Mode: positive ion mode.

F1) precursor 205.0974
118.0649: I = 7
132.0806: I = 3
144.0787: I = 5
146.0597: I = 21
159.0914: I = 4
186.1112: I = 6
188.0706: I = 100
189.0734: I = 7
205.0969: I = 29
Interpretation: Level 2: Tryptophan | C11H12N2O2 | [M+H]+ | NC(Cc1c[nH]c2ccccc12)C(=O)O The spectrum does not separate it from O=C(O)CNCc1c[nH]c2ccccc12. Compound class: Organoheterocyclic compounds / Indoles and derivatives. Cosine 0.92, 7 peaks. Retention time: 1.7 min.
Peak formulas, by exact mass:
- 118.0649: C8H8N+
- 132.0806: C9H10N+
- 146.0597: C9H8NO+
- 159.0914: C10H11N2+
- 188.0706: C11H10NO2+
- 205.0969: C11H13N2O2+ precursor

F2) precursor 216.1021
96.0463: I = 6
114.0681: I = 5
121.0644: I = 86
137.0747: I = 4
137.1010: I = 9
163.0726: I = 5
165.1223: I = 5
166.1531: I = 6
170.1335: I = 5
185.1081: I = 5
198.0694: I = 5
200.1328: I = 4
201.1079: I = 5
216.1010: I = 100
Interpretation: Composition C13H14NO2+; not identified further. Retention time: 1.7 min.
Peak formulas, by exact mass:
- 121.0644: C8H9O+
- 216.1010: C13H14NO2+ precursor

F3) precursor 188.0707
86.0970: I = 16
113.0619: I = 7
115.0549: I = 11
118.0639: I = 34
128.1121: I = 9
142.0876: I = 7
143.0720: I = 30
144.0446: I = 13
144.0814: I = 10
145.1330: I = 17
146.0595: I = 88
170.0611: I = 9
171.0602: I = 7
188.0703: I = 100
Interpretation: Composition C11H10NO2+; not identified further. Retention time: 1.8 min.
Peak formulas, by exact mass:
- 115.0549: C9H7+
- 143.0720: C10H9N+•
- 144.0446: C9H6NO+
- 144.0814: C10H10N+
- 146.0595: C9H8NO+
- 188.0703: C11H10NO2+ precursor

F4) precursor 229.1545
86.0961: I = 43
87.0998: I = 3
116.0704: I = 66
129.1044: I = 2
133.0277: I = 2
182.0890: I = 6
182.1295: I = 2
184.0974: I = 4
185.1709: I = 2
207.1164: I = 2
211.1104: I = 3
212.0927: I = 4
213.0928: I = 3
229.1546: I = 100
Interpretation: Likely formula C11H20N2O3 ([M+H]+, ion C11H21N2O3+). Class: Carboxylic acids and derivatives. Retention time: 1.8 min.
Peak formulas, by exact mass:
- 86.0961: C5H12N+
- 116.0704: C5H10NO2+
- 184.0974: C9H14NO3+
- 229.1546: C11H21N2O3+ precursor
Ranked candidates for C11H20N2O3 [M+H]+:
- H-Ile-Pro-OH, CCC(C)C(N)C(=O)N1CCCC1C(=O)O (14%)
- Leucylproline, CC(C)CC(N)C(=O)N1CCCC1C(=O)O (12%)
- other (74%)

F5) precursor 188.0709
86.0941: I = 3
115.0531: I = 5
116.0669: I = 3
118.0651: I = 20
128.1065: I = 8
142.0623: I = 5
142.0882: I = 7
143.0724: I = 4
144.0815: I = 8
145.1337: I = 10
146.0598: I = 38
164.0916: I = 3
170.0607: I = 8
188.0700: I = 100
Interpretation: Composition C11H10NO2+; not identified further. Retention time: 1.8 min.
Peak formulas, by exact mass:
- 118.0651: C8H8N+
- 144.0815: C10H10N+
- 146.0598: C9H8NO+
- 170.0607: C11H8NO+
- 188.0700: C11H10NO2+ precursor

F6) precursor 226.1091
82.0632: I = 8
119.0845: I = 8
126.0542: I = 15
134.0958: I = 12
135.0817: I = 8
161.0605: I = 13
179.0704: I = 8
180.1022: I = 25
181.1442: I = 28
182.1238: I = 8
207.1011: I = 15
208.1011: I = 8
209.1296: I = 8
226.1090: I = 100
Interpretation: Not annotated. Retention time: 2.0 min.

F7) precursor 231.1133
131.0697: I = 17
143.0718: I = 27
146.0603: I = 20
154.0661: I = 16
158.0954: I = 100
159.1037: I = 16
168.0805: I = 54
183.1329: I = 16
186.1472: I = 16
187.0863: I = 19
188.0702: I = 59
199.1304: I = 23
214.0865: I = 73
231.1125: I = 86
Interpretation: Composition C13H15N2O2+; not identified further. Retention time: 2.1 min.
Peak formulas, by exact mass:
- 146.0603: C9H8NO+
- 158.0954: C11H12N+
- 159.1037: C11H13N+•
- 168.0805: C12H10N+
- 187.0863: C11H11N2O+
- 188.0702: C11H10NO2+
- 214.0865: C13H12NO2+
- 231.1125: C13H15N2O2+ precursor
Ranked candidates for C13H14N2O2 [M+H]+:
- Tetrahydroharman-3-carboxylic acid, CC1NC(C(=O)O)Cc2c1[nH]c1ccccc21 (20%)
- other (80%)

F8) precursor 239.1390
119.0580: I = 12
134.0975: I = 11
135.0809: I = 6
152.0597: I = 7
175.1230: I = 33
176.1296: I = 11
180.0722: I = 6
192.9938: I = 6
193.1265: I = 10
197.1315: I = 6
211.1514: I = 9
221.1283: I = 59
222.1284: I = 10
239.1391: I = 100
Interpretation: Composition C12H19N2O3+; not identified further. Retention time: 2.2 min.
Peak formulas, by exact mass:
- 135.0809: C9H11O+
- 175.1230: C11H15N2+
- 221.1283: C12H17N2O2+
- 239.1391: C12H19N2O3+ precursor

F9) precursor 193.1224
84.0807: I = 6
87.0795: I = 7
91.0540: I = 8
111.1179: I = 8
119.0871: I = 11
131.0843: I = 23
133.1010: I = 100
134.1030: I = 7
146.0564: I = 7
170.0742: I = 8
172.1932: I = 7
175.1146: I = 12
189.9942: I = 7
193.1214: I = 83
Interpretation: Composition C12H17O2+; not identified further. Retention time: 2.2 min.
Peak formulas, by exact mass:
- 87.0795: C5H11O+
- 91.0540: C7H7+
- 133.1010: C10H13+
- 193.1214: C12H17O2+ precursor
Ranked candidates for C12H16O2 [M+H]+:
- CC(=O)OC1CC2CC1C1CC=CC21 (18%)
- 8-tricyclo[5.2.1.02,6]dec-4-enyl acetate, CC(=O)OC1CC2CC1C1C=CCC21 (13%)
- C=C(C)C1C(=C)CC=CC1OC(C)=O (4%)
- other (65%)

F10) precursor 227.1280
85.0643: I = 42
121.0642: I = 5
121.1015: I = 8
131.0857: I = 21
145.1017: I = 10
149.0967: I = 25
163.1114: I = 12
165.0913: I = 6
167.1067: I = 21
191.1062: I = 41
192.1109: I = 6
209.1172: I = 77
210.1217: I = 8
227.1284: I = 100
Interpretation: Level 3: C12H18O4 | [M+H]+ | 12-hydroxyjasmonic acid or isomer | O=C(O)CC1CCC(=O)C1CC=CCCO. (Lipids and lipid-like molecules / Fatty Acyls). Retention time: 2.4 min.
Peak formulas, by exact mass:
- 85.0643: C5H9O+
- 131.0857: C10H11+
- 145.1017: C11H13+
- 149.0967: C10H13O+
- 163.1114: C11H15O+
- 165.0913: C10H13O2+
- 167.1067: C10H15O2+
- 191.1062: C12H15O2+
- 209.1172: C12H17O3+
- 227.1284: C12H19O4+ precursor

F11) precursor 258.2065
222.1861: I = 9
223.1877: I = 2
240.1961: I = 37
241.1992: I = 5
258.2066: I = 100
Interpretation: Likely formula C14H27NO3 ([M+H]+, ion C14H28NO3+). Retention time: 2.4 min.
Peak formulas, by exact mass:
- 222.1861: C14H24NO+
- 240.1961: C14H26NO2+
- 258.2066: C14H28NO3+ precursor
Ranked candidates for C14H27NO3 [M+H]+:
- CC1NC(CCCCCCCC(=O)O)CCC1O (21%)
- other (79%)

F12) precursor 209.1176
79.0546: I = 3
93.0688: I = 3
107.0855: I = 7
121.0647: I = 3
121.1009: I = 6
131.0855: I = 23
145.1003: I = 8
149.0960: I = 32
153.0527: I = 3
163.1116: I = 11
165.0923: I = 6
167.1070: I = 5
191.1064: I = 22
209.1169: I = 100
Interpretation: Composition C12H17O3+; not identified further. Retention time: 2.4 min.
Peak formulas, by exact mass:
- 79.0546: C6H7+
- 107.0855: C8H11+
- 121.0647: C8H9O+
- 121.1009: C9H13+
- 131.0855: C10H11+
- 145.1003: C11H13+
- 149.0960: C10H13O+
- 163.1116: C11H15O+
- 167.1070: C10H15O2+
- 191.1064: C12H15O2+
- 209.1169: C12H17O3+ precursor

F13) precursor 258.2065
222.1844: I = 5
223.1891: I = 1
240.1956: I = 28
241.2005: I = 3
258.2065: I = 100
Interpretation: Likely formula C14H27NO3 ([M+H]+, ion C14H28NO3+). Retention time: 2.5 min.
Peak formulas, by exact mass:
- 222.1844: C14H24NO+
- 240.1956: C14H26NO2+
- 258.2065: C14H28NO3+ precursor
Ranked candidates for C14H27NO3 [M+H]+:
- CC1NC(CCCCCCCC(=O)O)CCC1O (21%)
- other (79%)

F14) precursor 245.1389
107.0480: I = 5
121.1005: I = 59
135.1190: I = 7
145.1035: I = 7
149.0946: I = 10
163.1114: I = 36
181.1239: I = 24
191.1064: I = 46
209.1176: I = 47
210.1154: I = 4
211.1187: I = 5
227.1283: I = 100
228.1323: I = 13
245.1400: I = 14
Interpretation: Likely formula C12H20O5 ([M+H]+, ion C12H21O5+). Retention time: 2.5 min.
Peak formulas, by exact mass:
- 121.1005: C9H13+
- 163.1114: C11H15O+
- 191.1064: C12H15O2+
- 209.1176: C12H17O3+
- 227.1283: C12H19O4+
- 245.1400: C12H21O5+ precursor

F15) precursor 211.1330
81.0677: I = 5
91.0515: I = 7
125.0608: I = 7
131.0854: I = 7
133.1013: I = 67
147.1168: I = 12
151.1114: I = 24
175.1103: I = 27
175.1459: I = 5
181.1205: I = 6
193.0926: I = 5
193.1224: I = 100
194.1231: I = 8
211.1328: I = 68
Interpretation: Likely formula C12H18O3 ([M+H]+, ion C12H19O3+). Retention time: 2.6 min.
Peak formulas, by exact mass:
- 131.0854: C10H11+
- 133.1013: C10H13+
- 147.1168: C11H15+
- 151.1114: C10H15O+
- 193.1224: C12H17O2+
- 211.1328: C12H19O3+ precursor

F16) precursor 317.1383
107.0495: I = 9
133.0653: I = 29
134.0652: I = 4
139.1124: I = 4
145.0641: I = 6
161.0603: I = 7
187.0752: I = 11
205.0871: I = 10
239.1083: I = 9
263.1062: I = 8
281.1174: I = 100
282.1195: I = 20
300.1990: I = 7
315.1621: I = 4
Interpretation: Likely formula C18H20O5 ([M+H]+, ion C18H21O5+). Retention time: 3.2 min.
Peak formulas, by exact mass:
- 107.0495: C7H7O+
- 133.0653: C9H9O+
- 145.0641: C10H9O+
- 161.0603: C10H9O2+
- 187.0752: C12H11O2+
- 263.1062: C18H15O2+
- 281.1174: C18H17O3+

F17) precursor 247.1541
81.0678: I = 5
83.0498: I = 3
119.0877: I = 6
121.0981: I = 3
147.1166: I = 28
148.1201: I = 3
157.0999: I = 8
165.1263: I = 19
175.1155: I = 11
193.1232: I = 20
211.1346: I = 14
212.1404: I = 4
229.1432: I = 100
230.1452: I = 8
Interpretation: Composition C12H23O5+; not identified further. This ion alone may not settle the call. Retention time: 3.3 min.
Peak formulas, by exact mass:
- 147.1166: C11H15+
- 193.1232: C12H17O2+
- 229.1432: C12H21O4+

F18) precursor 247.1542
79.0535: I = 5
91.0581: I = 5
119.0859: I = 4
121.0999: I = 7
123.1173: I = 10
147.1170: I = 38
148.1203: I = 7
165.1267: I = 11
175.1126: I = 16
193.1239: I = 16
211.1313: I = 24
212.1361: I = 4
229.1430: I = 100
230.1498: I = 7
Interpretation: Composition C12H23O5+; not identified further. This ion alone may not settle the call. Retention time: 3.3 min.
Peak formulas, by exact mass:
- 79.0535: C6H7+
- 123.1173: C9H15+
- 147.1170: C11H15+
- 165.1267: C11H17O+
- 175.1126: C12H15O+
- 229.1430: C12H21O4+

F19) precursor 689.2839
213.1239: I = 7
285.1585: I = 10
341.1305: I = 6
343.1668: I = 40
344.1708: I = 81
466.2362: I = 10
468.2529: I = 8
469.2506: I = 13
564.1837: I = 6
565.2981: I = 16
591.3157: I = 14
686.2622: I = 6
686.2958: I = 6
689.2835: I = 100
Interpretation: Unassigned. Retention time: 3.3 min.

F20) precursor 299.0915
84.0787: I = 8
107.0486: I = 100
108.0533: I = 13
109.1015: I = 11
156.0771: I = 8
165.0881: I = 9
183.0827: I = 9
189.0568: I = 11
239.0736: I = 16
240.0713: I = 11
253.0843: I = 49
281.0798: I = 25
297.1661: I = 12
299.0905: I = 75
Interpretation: Composition C17H15O5+; not identified further. Retention time: 3.4 min.
Peak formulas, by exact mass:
- 107.0486: C7H7O+
- 281.0798: C17H13O4+
- 299.0905: C17H15O5+ precursor
Ranked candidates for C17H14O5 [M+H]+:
- O=C1C=C(c2ccc(O)cc2O)C(Cc2ccc(O)cc2)O1 (37%)
- Eutypoid C, O=C1OCC(Cc2ccc(O)c(O)c2)=C1c1ccc(O)cc1 (5%)
- Eutypoid D, O=C1OCC(Cc2ccc(O)cc2)=C1c1cc(O)cc(O)c1 (4%)
- other (54%)

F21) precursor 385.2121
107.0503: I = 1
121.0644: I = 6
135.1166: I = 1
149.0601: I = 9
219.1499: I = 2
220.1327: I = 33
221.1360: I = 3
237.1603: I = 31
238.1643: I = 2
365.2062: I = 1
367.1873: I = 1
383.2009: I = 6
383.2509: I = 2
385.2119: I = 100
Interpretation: Composition C22H29N2O4+; not identified further. Retention time: 3.5 min.
Peak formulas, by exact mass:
- 121.0644: C8H9O+
- 135.1166: C10H15+
- 149.0601: C9H9O2+
- 219.1499: C13H19N2O+
- 220.1327: C13H18NO2+
- 237.1603: C13H21N2O2+
- 385.2119: C22H29N2O4+ precursor

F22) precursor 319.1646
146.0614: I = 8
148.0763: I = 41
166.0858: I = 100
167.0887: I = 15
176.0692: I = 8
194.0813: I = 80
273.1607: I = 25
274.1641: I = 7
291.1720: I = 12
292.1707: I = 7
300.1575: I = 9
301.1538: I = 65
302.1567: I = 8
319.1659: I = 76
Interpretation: Likely formula C17H22N2O4 ([M+H]+, ion C17H23N2O4+). Retention time: 3.7 min.
Peak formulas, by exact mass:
- 148.0763: C9H10NO+
- 166.0858: C9H12NO2+
- 194.0813: C10H12NO3+
- 273.1607: C16H21N2O2+
- 301.1538: C17H21N2O3+
- 319.1659: C17H23N2O4+ precursor

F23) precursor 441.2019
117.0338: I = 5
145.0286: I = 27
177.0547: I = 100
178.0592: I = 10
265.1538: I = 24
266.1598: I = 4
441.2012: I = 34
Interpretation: Level 2: Diferuloyl putrescine | C24H28N2O6 | [M+H]+ | COc1cc(C=CC(=O)NCCCCNC(=O)C=Cc2ccc(O)c(OC)c2)ccc1O. Class: Benzenoids / Phenols. Retention time: 3.9 min.
Peak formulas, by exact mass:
- 117.0338: C8H5O+
- 145.0286: C9H5O2+
- 177.0547: C10H9O3+ feruloyl acylium
- 265.1538: C14H21N2O3+ from *NCCCCNC(=O)C=Cc1ccc(O)c(OC)c1
- 441.2012: C24H29N2O6+ precursor

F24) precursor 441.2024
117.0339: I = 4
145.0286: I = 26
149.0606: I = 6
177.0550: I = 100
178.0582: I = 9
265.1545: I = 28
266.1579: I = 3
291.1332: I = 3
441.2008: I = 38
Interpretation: Putatively Diferuloyl putrescine (C24H28N2O6, [M+H]+): COc1cc(C=CC(=O)NCCCCNC(=O)C=Cc2ccc(O)c(OC)c2)ccc1O. Compound class: Benzenoids > Phenols. Retention time: 3.9 min.
Peak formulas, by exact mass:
- 117.0339: C8H5O+
- 145.0286: C9H5O2+
- 149.0606: C9H9O2+ from *C=Cc1ccc(O)c(OC)c1
- 177.0550: C10H9O3+ feruloyl acylium
- 265.1545: C14H21N2O3+ from *NCCCCNC(=O)C=Cc1ccc(O)c(OC)c1
- 291.1332: C15H19N2O4+ from *C(=O)NCCCCNC(=O)C=Cc1ccc(O)c(OC)c1
- 441.2008: C24H29N2O6+ precursor

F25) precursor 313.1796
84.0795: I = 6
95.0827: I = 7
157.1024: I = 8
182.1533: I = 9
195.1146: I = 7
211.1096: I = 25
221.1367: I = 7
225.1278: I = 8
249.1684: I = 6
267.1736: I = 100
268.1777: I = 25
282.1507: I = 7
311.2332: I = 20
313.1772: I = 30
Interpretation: Composition C20H25O3+; not identified further. Retention time: 4.0 min.
Peak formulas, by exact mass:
- 225.1278: C16H17O+
- 267.1736: C19H23O+
- 313.1772: C20H25O3+ precursor

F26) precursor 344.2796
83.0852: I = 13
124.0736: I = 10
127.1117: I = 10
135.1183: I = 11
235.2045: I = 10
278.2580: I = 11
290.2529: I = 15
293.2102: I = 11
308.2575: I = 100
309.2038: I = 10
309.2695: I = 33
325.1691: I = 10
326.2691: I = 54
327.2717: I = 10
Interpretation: Composition C19H38NO4+; not identified further. Retention time: 4.0 min.
Peak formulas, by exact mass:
- 83.0852: C6H11+
- 127.1117: C8H15O+
- 308.2575: C19H34NO2+
- 326.2691: C19H36NO3+

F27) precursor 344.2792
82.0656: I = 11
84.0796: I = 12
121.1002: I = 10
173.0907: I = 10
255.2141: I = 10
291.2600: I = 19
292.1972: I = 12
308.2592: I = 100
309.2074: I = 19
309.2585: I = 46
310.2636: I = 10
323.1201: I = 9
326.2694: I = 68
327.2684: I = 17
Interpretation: Composition C19H38NO4+; not identified further. Retention time: 4.1 min.
Peak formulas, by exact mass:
- 82.0656: C5H8N+
- 121.1002: C9H13+
- 308.2592: C19H34NO2+
- 326.2694: C19H36NO3+

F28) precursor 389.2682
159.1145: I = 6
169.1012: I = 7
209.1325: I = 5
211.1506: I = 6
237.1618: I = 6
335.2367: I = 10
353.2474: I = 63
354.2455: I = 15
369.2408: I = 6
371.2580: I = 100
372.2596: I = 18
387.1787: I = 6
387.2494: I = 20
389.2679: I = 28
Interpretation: Composition C24H37O4+; not identified further. Class: Steroids and steroid derivatives. Retention time: 4.2 min.
Peak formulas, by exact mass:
- 169.1012: C13H13+
- 209.1325: C16H17+
- 335.2367: C24H31O+
- 353.2474: C24H33O2+
- 371.2580: C24H35O3+
- 389.2679: C24H37O4+ precursor
Ranked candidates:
- 3beta-Hydroxy-11-oxo-5beta-chol-8-en-24-oic Acid, CC(CCC(=O)O)C1CCC2C3=C(C(=O)CC21C)C1(C)CCC(O)CC1CC3 as [M+H]+ (4%)
- 3,12-Diketocholanic acid, CC(CCC(=O)O)C1CCC2C3CCC4CC(=O)CCC4(C)C3CC(=O)C12C as [M+H]+ (4%)
- 3beta,7alpha,12alpha-Trihydroxychol-5-en-24-oic Acid, CC(CCC(=O)O)C1CCC2C3C(O)C=C4CC(O)CCC4(C)C3CC(O)C12C as [M+H-H2O]+ (3%)
- other (89%)

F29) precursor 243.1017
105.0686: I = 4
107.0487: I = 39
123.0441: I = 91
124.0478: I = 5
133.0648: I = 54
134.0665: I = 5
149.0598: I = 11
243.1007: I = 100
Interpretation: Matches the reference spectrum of Equol. Formula C15H14O3, ion [M+H]+, structure Oc1ccc(C2COc3cc(O)ccc3C2)cc1. Class: Phenylpropanoids and polyketides / Isoflavonoids. Retention time: 4.3 min.
Peak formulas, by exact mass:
- 107.0487: C7H7O+ hydroxybenzyl
- 123.0441: C7H7O2+
- 133.0648: C9H9O+
- 149.0598: C9H9O2+ from *C1COc2cc(O)ccc2C1
- 243.1007: C15H15O3+ precursor

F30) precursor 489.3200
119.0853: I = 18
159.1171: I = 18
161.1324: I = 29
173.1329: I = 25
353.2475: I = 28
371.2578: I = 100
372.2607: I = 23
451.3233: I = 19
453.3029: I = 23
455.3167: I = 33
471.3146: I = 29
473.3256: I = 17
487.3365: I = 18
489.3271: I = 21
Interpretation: Composition C29H45O6+; not identified further. Retention time: 4.6 min.
Peak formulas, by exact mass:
- 119.0853: C9H11+
- 159.1171: C12H15+
- 161.1324: C12H17+
- 173.1329: C13H17+
- 353.2475: C24H33O2+
- 371.2578: C24H35O3+

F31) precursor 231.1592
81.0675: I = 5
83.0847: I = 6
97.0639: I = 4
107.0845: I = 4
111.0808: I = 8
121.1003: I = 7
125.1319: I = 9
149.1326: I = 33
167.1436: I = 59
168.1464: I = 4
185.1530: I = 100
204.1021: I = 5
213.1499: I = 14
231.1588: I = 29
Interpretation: Likely formula C12H22O4 ([M+H]+, ion C12H23O4+). Retention time: 4.7 min.
Peak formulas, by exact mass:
- 83.0847: C6H11+
- 97.0639: C6H9O+
- 111.0808: C7H11O+
- 121.1003: C9H13+
- 125.1319: C9H17+
- 149.1326: C11H17+
- 167.1436: C11H19O+
- 185.1530: C11H21O2+
- 231.1588: C12H23O4+ precursor

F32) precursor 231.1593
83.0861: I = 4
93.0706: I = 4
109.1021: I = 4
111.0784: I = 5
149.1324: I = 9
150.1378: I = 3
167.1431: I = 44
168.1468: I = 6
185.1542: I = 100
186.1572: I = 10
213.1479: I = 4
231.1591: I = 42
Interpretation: Likely formula C12H22O4 ([M+H]+, ion C12H23O4+). Retention time: 4.7 min.
Peak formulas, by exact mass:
- 149.1324: C11H17+
- 167.1431: C11H19O+
- 185.1542: C11H21O2+
- 231.1591: C12H23O4+ precursor

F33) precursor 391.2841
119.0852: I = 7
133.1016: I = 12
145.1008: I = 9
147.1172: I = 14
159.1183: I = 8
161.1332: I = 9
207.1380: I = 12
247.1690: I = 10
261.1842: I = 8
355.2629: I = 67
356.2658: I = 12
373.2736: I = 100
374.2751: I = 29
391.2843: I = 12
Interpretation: Composition C24H39O4+; not identified further. Class: Steroids and steroid derivatives. Retention time: 4.8 min.
Peak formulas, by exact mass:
- 119.0852: C9H11+
- 133.1016: C10H13+
- 145.1008: C11H13+
- 147.1172: C11H15+
- 161.1332: C12H17+
- 207.1380: C13H19O2+
- 247.1690: C16H23O2+
- 261.1842: C17H25O2+
- 355.2629: C24H35O2+
- 373.2736: C24H37O3+
- 391.2843: C24H39O4+ precursor

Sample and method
Source: Mus musculus
Acquired on: maXis
Preparation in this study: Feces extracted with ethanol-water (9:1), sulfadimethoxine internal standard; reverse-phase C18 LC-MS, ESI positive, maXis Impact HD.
Study design: Fecal metabolomics of mice on high-fat or normal chow diet across NAFLD, NASH and HCC models, including knockouts of immune genes (Iga, Cd8a, Rag1) and antibiotic treatment. The design compares immune-deficient mice with wild-type controls and diets.
Time: 4 months
Extract: ethanol-water (9:1)
Treatment: normal chow diet
Strain: FVB
Health: no IgA
Method: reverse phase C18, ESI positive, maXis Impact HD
Antibiotics: none
Material: feces
Title: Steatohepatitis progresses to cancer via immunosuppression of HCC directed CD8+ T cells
